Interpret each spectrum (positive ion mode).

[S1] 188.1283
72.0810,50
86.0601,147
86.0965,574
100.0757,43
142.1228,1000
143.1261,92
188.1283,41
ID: The ion is C9H18NO3+. Likely class: Carboxylic acids and derivatives. It comes off at 26 s.
Peak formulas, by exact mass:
- m/z 72.0810 C4H10N+
- m/z 86.0601 C4H8NO+
- m/z 86.0965 C5H12N+
- m/z 100.0757 C5H10NO+
- m/z 142.1228 C8H16NO+
- m/z 188.1283 C9H18NO3+ precursor

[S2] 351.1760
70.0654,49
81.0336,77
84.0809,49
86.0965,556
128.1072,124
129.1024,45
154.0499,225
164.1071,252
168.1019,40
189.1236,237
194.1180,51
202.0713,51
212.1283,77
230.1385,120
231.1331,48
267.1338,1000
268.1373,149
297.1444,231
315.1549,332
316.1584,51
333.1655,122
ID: Likely formula C14H26N2O8 ([M+H]+, ion C14H27N2O8+). Likely class: Carboxylic acids and derivatives. It comes off at 26 s.
Structure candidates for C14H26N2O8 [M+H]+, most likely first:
- CC(C)CC(NCC(=O)C(O)C(O)C(O)CO)C(=O)NCC(=O)O (in silico), p=0.10
- CC(C)CC(NC(C=O)C(O)C(O)C(O)CO)C(=O)NCC(=O)O (in silico), p=0.03
- something else, p=0.87
Peak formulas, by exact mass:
- m/z 70.0654 C4H8N+
- m/z 81.0336 C5H5O+
- m/z 84.0809 C5H10N+
- m/z 86.0965 C5H12N+
- m/z 128.1072 C7H14NO+
- m/z 129.1024 C6H13N2O+
- m/z 154.0499 C7H8NO3+
- m/z 164.1071 C10H14NO+
- m/z 168.1019 C9H14NO2+
- m/z 189.1236 C8H17N2O3+
- m/z 194.1180 C11H16NO2+
- m/z 202.0713 C8H12NO5+
- m/z 212.1283 C11H18NO3+
- m/z 230.1385 C11H20NO4+
- m/z 267.1338 C13H19N2O4+
- m/z 297.1444 C14H21N2O5+
- m/z 315.1549 C14H23N2O6+
- m/z 333.1655 C14H25N2O7+

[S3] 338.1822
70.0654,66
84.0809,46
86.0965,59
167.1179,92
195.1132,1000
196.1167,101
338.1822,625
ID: The ion is C15H24N5O4+. Likely class: Carboxylic acids and derivatives. It comes off at 27 s.
Peak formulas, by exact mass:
- m/z 70.0654 C4H8N+
- m/z 84.0809 C5H10N+
- m/z 86.0965 C5H12N+
- m/z 167.1179 C9H15N2O+
- m/z 195.1132 C10H15N2O2+
- m/z 338.1822 C15H24N5O4+ precursor

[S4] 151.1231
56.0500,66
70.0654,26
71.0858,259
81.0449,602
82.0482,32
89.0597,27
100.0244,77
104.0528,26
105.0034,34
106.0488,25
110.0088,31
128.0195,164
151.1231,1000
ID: The ion is C9H15N2+. It comes off at 28 s.
Structure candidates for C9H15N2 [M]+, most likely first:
- 1-pentylpyridazin-1-ium, CCCCC[n+]1ccccn1, p=0.10
- 1-pentylpyrazin-1-ium, CCCCC[n+]1ccncc1, p=0.08
- something else, p=0.82
Peak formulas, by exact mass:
- m/z 56.0500 C3H6N+
- m/z 70.0654 C4H8N+
- m/z 71.0858 C5H11+
- m/z 81.0449 C4H5N2+
- m/z 151.1231 C9H15N2+ precursor

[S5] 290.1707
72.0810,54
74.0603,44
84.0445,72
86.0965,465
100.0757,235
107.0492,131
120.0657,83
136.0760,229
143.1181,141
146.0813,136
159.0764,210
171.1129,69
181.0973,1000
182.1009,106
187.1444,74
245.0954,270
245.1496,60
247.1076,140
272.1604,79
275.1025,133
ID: Likely formula C12H23N3O5 ([M+H]+, ion C12H24N3O5+). It comes off at 28 s.
Peak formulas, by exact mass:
- m/z 72.0810 C4H10N+
- m/z 74.0603 C3H8NO+
- m/z 84.0445 C4H6NO+
- m/z 86.0965 C5H12N+
- m/z 100.0757 C5H10NO+
- m/z 107.0492 C7H7O+
- m/z 120.0657 C4H10NO3+
- m/z 136.0760 C8H10NO+
- m/z 143.1181 C7H15N2O+
- m/z 146.0813 C6H12NO3+
- m/z 159.0764 C6H11N2O3+
- m/z 171.1129 C8H15N2O2+
- m/z 181.0973 C9H13N2O2+
- m/z 187.1444 C9H19N2O2+
- m/z 245.1496 C11H21N2O4+
- m/z 272.1604 C12H22N3O4+

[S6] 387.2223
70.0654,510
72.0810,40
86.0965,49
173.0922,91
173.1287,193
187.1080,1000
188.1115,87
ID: Likely formula C17H30N4O6 ([M+H]+, ion C17H31N4O6+). It comes off at 30 s.
Structure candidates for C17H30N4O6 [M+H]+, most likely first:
- CC(NC(=O)C1CCCN1C(=O)C(NC(=O)C(N)C(C)O)C(C)C)C(=O)O (in silico), p=0.21
- something else, p=0.79
Peak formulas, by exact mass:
- m/z 70.0654 C4H8N+
- m/z 72.0810 C4H10N+
- m/z 86.0965 C5H12N+
- m/z 173.0922 C7H13N2O3+
- m/z 173.1287 C8H17N2O2+
- m/z 187.1080 C8H15N2O3+

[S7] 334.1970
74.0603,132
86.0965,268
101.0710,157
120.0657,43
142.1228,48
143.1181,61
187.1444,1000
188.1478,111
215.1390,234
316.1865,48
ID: Likely formula C14H27N3O6 ([M+H]+, ion C14H28N3O6+). Likely class: Polypeptides. It comes off at 31 s.
Structure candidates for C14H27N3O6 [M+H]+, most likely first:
- Thr-Leu-Thr, CC(C)CC(NC(=O)C(N)C(C)O)C(=O)NC(C(=O)O)C(C)O, p=0.19
- Thr-Ile-Thr, CCC(C)C(NC(=O)C(N)C(C)O)C(=O)NC(C(=O)O)C(C)O, p=0.11
- something else, p=0.70
Peak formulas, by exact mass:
- m/z 74.0603 C3H8NO+
- m/z 86.0965 C5H12N+
- m/z 101.0710 C4H9N2O+
- m/z 120.0657 C4H10NO3+
- m/z 142.1228 C8H16NO+
- m/z 143.1181 C7H15N2O+
- m/z 187.1444 C9H19N2O2+
- m/z 215.1390 C10H19N2O3+
- m/z 316.1865 C14H26N3O5+

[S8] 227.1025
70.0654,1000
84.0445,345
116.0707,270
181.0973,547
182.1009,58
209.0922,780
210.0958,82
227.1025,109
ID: The ion is C10H15N2O4+. Likely class: Carboxylic acids and derivatives. Possibly formed in the source. It comes off at 33 s.
Peak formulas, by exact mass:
- m/z 70.0654 C4H8N+
- m/z 84.0445 C4H6NO+
- m/z 116.0707 C5H10NO2+
- m/z 181.0973 C9H13N2O2+
- m/z 209.0922 C10H13N2O3+
- m/z 227.1025 C10H15N2O4+ precursor

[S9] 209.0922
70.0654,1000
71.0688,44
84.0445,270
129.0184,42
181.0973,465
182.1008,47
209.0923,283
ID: The ion is C10H13N2O3+. Likely class: Carboxylic acids and derivatives. Possibly formed in the source. It comes off at 34 s.
Peak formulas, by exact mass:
- m/z 70.0654 C4H8N+
- m/z 84.0445 C4H6NO+
- m/z 181.0973 C9H13N2O2+
- m/z 209.0923 C10H13N2O3+ precursor

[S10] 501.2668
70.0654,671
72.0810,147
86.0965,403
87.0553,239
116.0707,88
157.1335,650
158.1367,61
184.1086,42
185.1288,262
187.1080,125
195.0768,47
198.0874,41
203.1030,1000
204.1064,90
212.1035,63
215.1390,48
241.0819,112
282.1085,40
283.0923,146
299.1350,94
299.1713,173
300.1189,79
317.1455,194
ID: Likely formula C21H36N6O8 ([M+H]+, ion C21H37N6O8+). Likely class: Polypeptides. It comes off at 34 s.
Structure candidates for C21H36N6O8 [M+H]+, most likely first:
- CC(C)CC(NC(=O)C(C)N)C(=O)NC(CC(N)=O)C(=O)N1CCCC1C(=O)NC(CO)C(=O)O (in silico), p=0.16
- CC(C)CC(NC(=O)C(C)N)C(=O)NC(CC(N)=O)C(=O)NC(CO)C(=O)N1CCCC1C(=O)O, p=0.03
- something else, p=0.81
Peak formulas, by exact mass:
- m/z 70.0654 C4H8N+
- m/z 72.0810 C4H10N+
- m/z 86.0965 C5H12N+
- m/z 87.0553 C3H7N2O+
- m/z 116.0707 C5H10NO2+
- m/z 157.1335 C8H17N2O+
- m/z 184.1086 C8H14N3O2+
- m/z 185.1288 C9H17N2O2+
- m/z 187.1080 C8H15N2O3+
- m/z 195.0768 C9H11N2O3+
- m/z 198.0874 C8H12N3O3+
- m/z 203.1030 C8H15N2O4+
- m/z 212.1035 C9H14N3O3+
- m/z 215.1390 C10H19N2O3+
- m/z 241.0819 C10H13N2O5+
- m/z 282.1085 C12H16N3O5+
- m/z 283.0923 C12H15N2O6+
- m/z 299.1350 C12H19N4O5+
- m/z 300.1189 C12H18N3O6+
- m/z 317.1455 C12H21N4O6+

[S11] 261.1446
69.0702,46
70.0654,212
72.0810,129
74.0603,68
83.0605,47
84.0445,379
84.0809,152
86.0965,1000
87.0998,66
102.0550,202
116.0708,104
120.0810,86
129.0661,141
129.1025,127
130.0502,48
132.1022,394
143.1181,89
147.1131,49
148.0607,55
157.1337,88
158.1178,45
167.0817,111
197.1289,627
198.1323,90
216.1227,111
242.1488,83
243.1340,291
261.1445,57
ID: Likely formula C11H20N2O5 ([M+H]+, ion C11H21N2O5+). Likely class: Carboxylic acids and derivatives. It comes off at 35 s.
Structure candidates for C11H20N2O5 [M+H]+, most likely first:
- Glu-Leu, CC(C)CC(NC(=O)C(N)CCC(=O)O)C(=O)O, p=0.19
- glutamylisoleucine, CCC(C)C(NC(=O)C(N)CCC(=O)O)C(=O)O, p=0.10
- something else, p=0.71
Peak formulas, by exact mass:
- m/z 69.0702 C5H9+
- m/z 70.0654 C4H8N+
- m/z 72.0810 C4H10N+
- m/z 74.0603 C3H8NO+
- m/z 83.0605 C4H7N2+
- m/z 84.0445 C4H6NO+
- m/z 84.0809 C5H10N+
- m/z 86.0965 C5H12N+
- m/z 102.0550 C4H8NO2+
- m/z 116.0708 C5H10NO2+
- m/z 120.0810 C8H10N+
- m/z 129.0661 C5H9N2O2+
- m/z 129.1025 C6H13N2O+
- m/z 130.0502 C5H8NO3+
- m/z 132.1022 C6H14NO2+
- m/z 143.1181 C7H15N2O+
- m/z 147.1131 C6H15N2O2+
- m/z 148.0607 C5H10NO4+
- m/z 157.1337 C8H17N2O+
- m/z 158.1178 C8H16NO2+
- m/z 167.0817 C8H11N2O2+
- m/z 197.1289 C10H17N2O2+
- m/z 216.1227 C10H18NO4+
- m/z 243.1340 C11H19N2O4+
- m/z 261.1445 C11H21N2O5+ precursor

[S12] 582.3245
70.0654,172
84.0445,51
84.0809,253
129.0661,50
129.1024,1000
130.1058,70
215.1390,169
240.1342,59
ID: The ion is C26H44N7O8+. Likely class: Polypeptides. It comes off at 36 s.
Peak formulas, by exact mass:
- m/z 70.0654 C4H8N+
- m/z 84.0445 C4H6NO+
- m/z 84.0809 C5H10N+
- m/z 129.0661 C5H9N2O2+
- m/z 129.1024 C6H13N2O+
- m/z 215.1390 C10H19N2O3+
- m/z 240.1342 C11H18N3O3+

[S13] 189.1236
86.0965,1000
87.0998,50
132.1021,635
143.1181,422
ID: Likely formula C8H16N2O3 ([M+H]+, ion C8H17N2O3+). Likely class: Carboxylic acids and derivatives. It comes off at 37 s.
Structure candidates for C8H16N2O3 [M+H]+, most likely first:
- Gly-Ile, CCC(C)C(NC(=O)CN)C(=O)O, p=0.16
- Gly-Leu, CC(C)CC(NC(=O)CN)C(=O)O, p=0.12
- something else, p=0.72
Peak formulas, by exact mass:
- m/z 86.0965 C5H12N+
- m/z 132.1021 C6H14NO2+
- m/z 143.1181 C7H15N2O+

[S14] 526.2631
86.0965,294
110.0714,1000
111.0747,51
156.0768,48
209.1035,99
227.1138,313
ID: The ion is C22H36N7O8+. Likely class: Polypeptides. It comes off at 38 s.
Peak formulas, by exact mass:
- m/z 86.0965 C5H12N+
- m/z 110.0714 C5H8N3+
- m/z 156.0768 C6H10N3O2+
- m/z 209.1035 C9H13N4O2+
- m/z 227.1138 C9H15N4O3+

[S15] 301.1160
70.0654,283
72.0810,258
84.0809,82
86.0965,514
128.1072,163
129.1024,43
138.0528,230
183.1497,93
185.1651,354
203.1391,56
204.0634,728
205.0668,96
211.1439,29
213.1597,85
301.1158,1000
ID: Likely formula C14H18N2O4 ([M+Na]+, ion C14H18N2NaO4+). Likely class: Carboxylic acids and derivatives. It comes off at 39 s.
Structure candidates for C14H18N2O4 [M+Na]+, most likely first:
- prolyltyrosine, O=C(O)C(Cc1ccc(O)cc1)NC(=O)C1CCCN1, p=0.16
- tyrosyl-proline, NC(Cc1ccc(O)cc1)C(=O)N1CCCC1C(=O)O, p=0.10
- something else, p=0.74
Peak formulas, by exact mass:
- m/z 70.0654 C4H8N+
- m/z 72.0810 C4H10N+
- m/z 84.0809 C5H10N+
- m/z 86.0965 C5H12N+
- m/z 128.1072 C7H14NO+
- m/z 129.1024 C6H13N2O+
- m/z 138.0528 C5H9NNaO2+
- m/z 204.0634 C9H11NNaO3+
- m/z 301.1158 C14H18N2NaO4+ precursor

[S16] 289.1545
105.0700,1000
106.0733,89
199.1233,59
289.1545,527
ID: The ion is C16H21N2O3+. It comes off at 39 s.
Peak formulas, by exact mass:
- m/z 105.0700 C8H9+
- m/z 199.1233 C13H15N2+
- m/z 289.1545 C16H21N2O3+ precursor

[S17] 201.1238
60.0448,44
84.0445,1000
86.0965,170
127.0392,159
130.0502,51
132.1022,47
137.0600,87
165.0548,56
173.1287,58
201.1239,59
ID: Tentative composition C9H17N2O3+. It comes off at 40 s.
Peak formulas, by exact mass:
- m/z 60.0448 C2H6NO+
- m/z 84.0445 C4H6NO+
- m/z 86.0965 C5H12N+
- m/z 127.0392 C6H7O3+
- m/z 130.0502 C5H8NO3+
- m/z 132.1022 C6H14NO2+
- m/z 137.0600 C8H9O2+
- m/z 173.1287 C8H17N2O2+
- m/z 201.1239 C9H17N2O3+ precursor

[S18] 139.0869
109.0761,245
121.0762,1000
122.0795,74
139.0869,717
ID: Likely formula C7H10N2O ([M+H]+, ion C7H11N2O+). It comes off at 40 s.
Structure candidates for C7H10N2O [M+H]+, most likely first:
- 2-(3-methylpyrazin-2-yl)ethanol, Cc1nccnc1CCO, p=0.30
- 2-(6-methylpyrazin-2-yl)ethanol, Cc1cncc(CCO)n1, p=0.21
- 2-(5-methylpyrazin-2-yl)ethanol, Cc1cnc(CCO)cn1, p=0.05
- 3-(2-methyl-1H-imidazol-5-yl)prop-2-en-1-ol, Cc1ncc(C=CCO)[nH]1, p=0.03
- something else, p=0.41
Peak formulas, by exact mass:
- m/z 109.0761 C6H9N2+
- m/z 121.0762 C7H9N2+
- m/z 139.0869 C7H11N2O+ precursor

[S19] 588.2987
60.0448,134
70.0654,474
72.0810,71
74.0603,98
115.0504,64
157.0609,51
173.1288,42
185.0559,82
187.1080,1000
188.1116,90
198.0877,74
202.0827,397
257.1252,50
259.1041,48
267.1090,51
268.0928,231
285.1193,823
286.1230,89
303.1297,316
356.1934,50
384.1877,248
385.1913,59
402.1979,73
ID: Likely formula C24H41N7O10 ([M+H]+, ion C24H42N7O10+). Likely class: Carboxylic acids and derivatives. It comes off at 42 s.
Peak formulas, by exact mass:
- m/z 60.0448 C2H6NO+
- m/z 70.0654 C4H8N+
- m/z 72.0810 C4H10N+
- m/z 74.0603 C3H8NO+
- m/z 115.0504 C4H7N2O2+
- m/z 157.0609 C6H9N2O3+
- m/z 173.1288 C8H17N2O2+
- m/z 185.0559 C7H9N2O4+
- m/z 187.1080 C8H15N2O3+
- m/z 198.0877 C8H12N3O3+
- m/z 202.0827 C7H12N3O4+
- m/z 257.1252 C10H17N4O4+
- m/z 259.1041 C9H15N4O5+
- m/z 267.1090 C11H15N4O4+
- m/z 268.0928 C11H14N3O5+
- m/z 356.1934 C15H26N5O5+
- m/z 402.1979 C16H28N5O7+

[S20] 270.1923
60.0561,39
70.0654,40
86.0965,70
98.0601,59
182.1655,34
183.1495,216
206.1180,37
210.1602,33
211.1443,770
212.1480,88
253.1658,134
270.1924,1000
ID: Likely formula C12H23N5O2 ([M+H]+, ion C12H24N5O2+). Likely class: Carboxylic acids and derivatives. It comes off at 43 s.
Structure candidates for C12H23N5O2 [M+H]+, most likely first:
- cyclo(L-Leu-Arg), CC(C)CC1NC(=O)C(CCCNC(=N)N)NC1=O, p=0.44
- CCC(C)C1NC(=O)C(CCCNC(=N)N)NC1=O (in silico), p=0.07
- something else, p=0.49
Peak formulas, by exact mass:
- m/z 70.0654 C4H8N+
- m/z 86.0965 C5H12N+
- m/z 98.0601 C5H8NO+
- m/z 182.1655 C10H20N3+
- m/z 183.1495 C10H19N2O+
- m/z 210.1602 C11H20N3O+
- m/z 211.1443 C11H19N2O2+
- m/z 253.1658 C12H21N4O2+
- m/z 270.1924 C12H24N5O2+ precursor

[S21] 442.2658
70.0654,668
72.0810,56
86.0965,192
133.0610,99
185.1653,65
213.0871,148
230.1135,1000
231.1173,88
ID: Likely formula C20H35N5O6 ([M+H]+, ion C20H36N5O6+). It comes off at 43 s.
Structure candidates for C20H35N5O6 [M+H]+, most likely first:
- CC(C)CC(N)C(=O)NC(C(=O)N1CCCC1C(=O)NC(CC(N)=O)C(=O)O)C(C)C (in silico), p=0.07
- CCC(C)C(N)C(=O)NC(C(=O)N1CCCC1C(=O)NC(CC(N)=O)C(=O)O)C(C)C (in silico), p=0.04
- something else, p=0.89
Peak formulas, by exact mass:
- m/z 70.0654 C4H8N+
- m/z 72.0810 C4H10N+
- m/z 86.0965 C5H12N+
- m/z 133.0610 C4H9N2O3+
- m/z 185.1653 C10H21N2O+
- m/z 213.0871 C9H13N2O4+
- m/z 230.1135 C9H16N3O4+

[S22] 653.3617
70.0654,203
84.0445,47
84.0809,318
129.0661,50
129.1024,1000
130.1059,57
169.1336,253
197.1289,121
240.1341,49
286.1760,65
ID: The ion is C29H49N8O9+. Likely class: Polypeptides. It comes off at 43 s.
Peak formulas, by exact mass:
- m/z 70.0654 C4H8N+
- m/z 84.0445 C4H6NO+
- m/z 84.0809 C5H10N+
- m/z 129.0661 C5H9N2O2+
- m/z 129.1024 C6H13N2O+
- m/z 169.1336 C9H17N2O+
- m/z 197.1289 C10H17N2O2+
- m/z 240.1341 C11H18N3O3+
- m/z 286.1760 C13H24N3O4+

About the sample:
Organism or sample type: Lactobacillus gasseri
Mass spectrometer: Q Exactive
Preparation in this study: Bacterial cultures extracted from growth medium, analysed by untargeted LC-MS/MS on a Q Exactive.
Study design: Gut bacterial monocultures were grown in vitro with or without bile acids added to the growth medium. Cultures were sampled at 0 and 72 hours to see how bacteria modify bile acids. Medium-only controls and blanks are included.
Strain: G000014425 | Lactobacillus gasseri MV-22
Material: bacterial culture
Treatment: no bile acids (control)
Time: 72 h
Dataset: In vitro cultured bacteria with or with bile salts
